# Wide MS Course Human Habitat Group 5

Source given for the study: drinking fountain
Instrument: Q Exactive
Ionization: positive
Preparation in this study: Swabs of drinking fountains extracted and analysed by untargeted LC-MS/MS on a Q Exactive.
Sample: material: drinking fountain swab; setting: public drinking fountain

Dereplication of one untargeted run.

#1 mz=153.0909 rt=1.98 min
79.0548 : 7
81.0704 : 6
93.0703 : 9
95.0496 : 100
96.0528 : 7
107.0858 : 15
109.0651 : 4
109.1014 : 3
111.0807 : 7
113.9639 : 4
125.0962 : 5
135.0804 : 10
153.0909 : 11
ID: Fragment formulas: 107.0858 C8H11+, 95.0496 C6H7O+, 93.0703 C7H9+. Ion formula C9H13O2+; adduct and structure open.

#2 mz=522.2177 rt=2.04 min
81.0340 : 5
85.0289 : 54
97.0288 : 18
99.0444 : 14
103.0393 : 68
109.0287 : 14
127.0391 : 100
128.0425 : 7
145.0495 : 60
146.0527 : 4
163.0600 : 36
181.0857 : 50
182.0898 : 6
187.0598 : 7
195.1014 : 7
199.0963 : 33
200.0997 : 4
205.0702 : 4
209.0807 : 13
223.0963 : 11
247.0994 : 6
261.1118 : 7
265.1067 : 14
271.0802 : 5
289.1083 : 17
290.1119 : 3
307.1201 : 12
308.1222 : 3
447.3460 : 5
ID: Main product ions: 145.0495 C6H9O4+, 127.0391 C6H7O3+, 103.0393 C4H7O3+. Likely formula C22H32O13 ([M+NH4]+, ion C22H36NO13+).

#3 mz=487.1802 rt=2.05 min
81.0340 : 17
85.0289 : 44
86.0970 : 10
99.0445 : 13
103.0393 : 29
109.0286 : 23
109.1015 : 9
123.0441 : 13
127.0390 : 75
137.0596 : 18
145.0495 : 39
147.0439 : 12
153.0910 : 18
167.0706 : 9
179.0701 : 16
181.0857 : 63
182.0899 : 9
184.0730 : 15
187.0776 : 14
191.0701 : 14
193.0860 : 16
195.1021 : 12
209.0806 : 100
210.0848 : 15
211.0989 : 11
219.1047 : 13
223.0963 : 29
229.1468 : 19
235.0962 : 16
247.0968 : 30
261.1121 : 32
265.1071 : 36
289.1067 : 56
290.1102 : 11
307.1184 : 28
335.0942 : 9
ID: Assigned ions: 209.0806 C11H13O4+, 181.0857 C10H13O3+, 127.0390 C6H7O3+. Ion formula C22H31O12+; adduct and structure open.

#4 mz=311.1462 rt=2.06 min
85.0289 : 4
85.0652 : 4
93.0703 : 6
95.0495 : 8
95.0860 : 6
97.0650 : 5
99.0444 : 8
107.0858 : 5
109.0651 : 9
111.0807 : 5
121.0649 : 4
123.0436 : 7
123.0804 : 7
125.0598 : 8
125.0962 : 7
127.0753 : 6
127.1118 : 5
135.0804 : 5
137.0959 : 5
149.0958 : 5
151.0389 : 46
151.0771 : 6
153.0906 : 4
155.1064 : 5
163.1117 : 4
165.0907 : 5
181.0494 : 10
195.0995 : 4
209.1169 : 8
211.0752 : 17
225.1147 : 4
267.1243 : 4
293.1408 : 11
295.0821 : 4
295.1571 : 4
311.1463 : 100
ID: Ion formula C14H24NaO6+; adduct and structure open. This ion alone may not settle the call.

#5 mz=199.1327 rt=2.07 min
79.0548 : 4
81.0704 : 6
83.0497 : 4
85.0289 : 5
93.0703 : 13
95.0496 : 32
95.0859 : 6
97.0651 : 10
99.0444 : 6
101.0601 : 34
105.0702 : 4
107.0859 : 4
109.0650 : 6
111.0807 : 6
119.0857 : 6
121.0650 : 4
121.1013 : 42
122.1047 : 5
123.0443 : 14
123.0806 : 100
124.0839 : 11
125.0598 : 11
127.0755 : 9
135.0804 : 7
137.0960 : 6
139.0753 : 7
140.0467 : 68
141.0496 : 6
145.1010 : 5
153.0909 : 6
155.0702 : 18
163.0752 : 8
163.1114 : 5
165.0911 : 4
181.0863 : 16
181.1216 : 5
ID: Assigned ions: 155.0702 C8H11O3+, 101.0601 C5H9O2+, 95.0496 C6H7O+. Likely formula C11H18O3 ([M+H]+, ion C11H19O3+).

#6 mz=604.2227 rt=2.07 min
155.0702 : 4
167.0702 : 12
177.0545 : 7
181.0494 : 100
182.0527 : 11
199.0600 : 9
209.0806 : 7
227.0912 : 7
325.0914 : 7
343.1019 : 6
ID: Fragments: 199.0600 C9H11O5+, 181.0494 C9H9O4+, 167.0702 C9H11O3+. Likely formula C26H34O15 ([M+NH4]+, ion C26H38NO15+). Class: Tannins.
Possible structures for C26H34O15 [M+NH4]+ (probability): 0.45 COc1cc(C(=O)OCC2OC(OC(CO)C(O)c3cc(OC)c(O)c(OC)c3)C(O)C(O)C2O)cc(OC)c1O; 0.10 COc1cc(C(=O)OCC2OC(Oc3c(OC)cc(C(O)C(O)CO)cc3OC)C(O)C(O)C2O)cc(OC)c1O (in silico); 0.45 other

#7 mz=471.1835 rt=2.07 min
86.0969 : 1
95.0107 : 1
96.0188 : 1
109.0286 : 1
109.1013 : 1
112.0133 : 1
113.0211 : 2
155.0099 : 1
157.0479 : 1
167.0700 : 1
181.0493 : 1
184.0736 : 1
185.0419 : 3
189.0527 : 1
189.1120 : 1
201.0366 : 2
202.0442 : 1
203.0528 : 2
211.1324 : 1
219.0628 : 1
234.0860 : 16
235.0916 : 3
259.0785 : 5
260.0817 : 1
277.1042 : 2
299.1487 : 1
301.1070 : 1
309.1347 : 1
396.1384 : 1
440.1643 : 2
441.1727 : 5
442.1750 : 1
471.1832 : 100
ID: Main product ions: 441.1727 C19H30NaO10+, 259.0785 C9H16NaO7+. Likely formula C20H32O11 ([M+Na]+, ion C20H32NaO11+). Class: Benzene and substituted derivatives.
Possible structures for C20H32O11 [M+Na]+ (probability): 0.19 COc1cc(CCCO)cc(OC)c1OC(CO)COC1OC(CO)C(O)C(O)C1O (in silico); 0.13 COc1cc(OC(CO)COC2OC(CO)C(O)C(O)C2O)c(OC)cc1CCCO; 0.68 other

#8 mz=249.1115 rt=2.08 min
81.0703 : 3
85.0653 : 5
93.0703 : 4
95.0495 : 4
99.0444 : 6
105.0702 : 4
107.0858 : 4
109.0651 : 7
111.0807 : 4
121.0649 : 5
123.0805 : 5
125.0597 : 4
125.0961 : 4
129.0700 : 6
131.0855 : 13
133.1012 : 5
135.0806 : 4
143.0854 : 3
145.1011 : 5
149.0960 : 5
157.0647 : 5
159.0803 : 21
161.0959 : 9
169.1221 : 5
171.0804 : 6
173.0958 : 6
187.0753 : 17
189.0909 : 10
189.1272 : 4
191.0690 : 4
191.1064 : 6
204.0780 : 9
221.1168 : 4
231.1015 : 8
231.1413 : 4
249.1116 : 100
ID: Peaks explained: 231.1015 C14H15O3+, 189.0909 C12H13O2+, 187.0753 C12H11O2+, 161.0959 C11H13O+, 159.0803 C11H11O+, 131.0855 C10H11+. Ion formula C14H17O4+; adduct and structure open.

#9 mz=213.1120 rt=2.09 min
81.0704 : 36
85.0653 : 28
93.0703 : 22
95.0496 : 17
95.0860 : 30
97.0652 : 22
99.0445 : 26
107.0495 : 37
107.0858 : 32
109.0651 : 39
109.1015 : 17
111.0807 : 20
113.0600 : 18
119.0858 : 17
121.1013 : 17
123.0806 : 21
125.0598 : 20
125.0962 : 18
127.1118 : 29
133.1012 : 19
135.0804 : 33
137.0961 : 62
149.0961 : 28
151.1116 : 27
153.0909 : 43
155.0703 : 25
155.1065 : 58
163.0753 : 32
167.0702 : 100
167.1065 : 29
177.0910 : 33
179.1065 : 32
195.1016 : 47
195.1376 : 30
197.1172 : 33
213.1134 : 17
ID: Fragments: 195.1016 C11H15O3+, 167.0702 C9H11O3+, 155.1065 C9H15O2+, 137.0961 C9H13O+, 109.0651 C7H9O+, 107.0495 C7H7O+. Ion formula C11H17O4+; adduct and structure open.

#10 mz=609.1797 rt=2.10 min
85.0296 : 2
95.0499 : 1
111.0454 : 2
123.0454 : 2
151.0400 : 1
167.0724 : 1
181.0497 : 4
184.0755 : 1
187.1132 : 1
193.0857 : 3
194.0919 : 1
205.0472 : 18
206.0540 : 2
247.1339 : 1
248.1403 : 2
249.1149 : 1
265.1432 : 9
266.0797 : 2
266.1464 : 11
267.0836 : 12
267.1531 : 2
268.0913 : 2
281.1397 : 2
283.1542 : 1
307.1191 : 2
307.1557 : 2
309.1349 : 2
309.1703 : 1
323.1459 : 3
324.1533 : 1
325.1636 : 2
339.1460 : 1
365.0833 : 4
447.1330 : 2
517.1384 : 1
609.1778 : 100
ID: Likely formula C26H34O15 ([M+Na]+, ion C26H34NaO15+). Class: Tannins.
Possible structures for C26H34O15 [M+Na]+ (probability): 0.31 COc1cc(C(=O)OCC2OC(OC(CO)C(O)c3cc(OC)c(O)c(OC)c3)C(O)C(O)C2O)cc(OC)c1O; 0.11 COc1cc(C(=O)OCC2OC(Oc3c(OC)cc(C(O)C(O)CO)cc3OC)C(O)C(O)C2O)cc(OC)c1O (in silico); 0.58 other

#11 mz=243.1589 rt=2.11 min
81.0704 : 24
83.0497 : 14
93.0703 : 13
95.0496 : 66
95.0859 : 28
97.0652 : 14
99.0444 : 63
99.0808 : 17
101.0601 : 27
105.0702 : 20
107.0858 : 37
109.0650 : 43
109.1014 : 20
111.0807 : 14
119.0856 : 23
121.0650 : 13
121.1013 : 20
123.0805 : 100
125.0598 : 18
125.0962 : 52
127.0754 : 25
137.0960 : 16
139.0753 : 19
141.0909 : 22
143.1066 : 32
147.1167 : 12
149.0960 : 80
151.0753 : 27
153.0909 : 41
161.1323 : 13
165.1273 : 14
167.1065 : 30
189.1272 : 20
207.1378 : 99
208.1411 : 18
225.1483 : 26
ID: Ion formula C13H23O4+; adduct and structure open.

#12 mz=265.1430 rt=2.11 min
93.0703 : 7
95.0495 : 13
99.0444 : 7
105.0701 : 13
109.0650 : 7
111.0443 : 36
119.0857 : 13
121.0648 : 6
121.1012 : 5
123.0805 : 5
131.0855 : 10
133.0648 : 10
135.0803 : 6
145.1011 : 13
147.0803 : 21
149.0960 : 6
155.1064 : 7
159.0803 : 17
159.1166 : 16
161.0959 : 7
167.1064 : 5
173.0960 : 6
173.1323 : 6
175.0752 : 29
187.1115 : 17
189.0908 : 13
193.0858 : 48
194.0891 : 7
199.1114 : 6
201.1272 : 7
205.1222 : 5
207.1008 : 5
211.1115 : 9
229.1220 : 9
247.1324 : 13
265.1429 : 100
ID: Assigned ions: 193.0858 C11H13O3+, 187.1115 C13H15O+, 175.0752 C11H11O2+, 159.0803 C11H11O+, 147.0803 C10H11O+, 111.0443 C6H7O2+. Ion formula C15H21O4+; adduct and structure open.
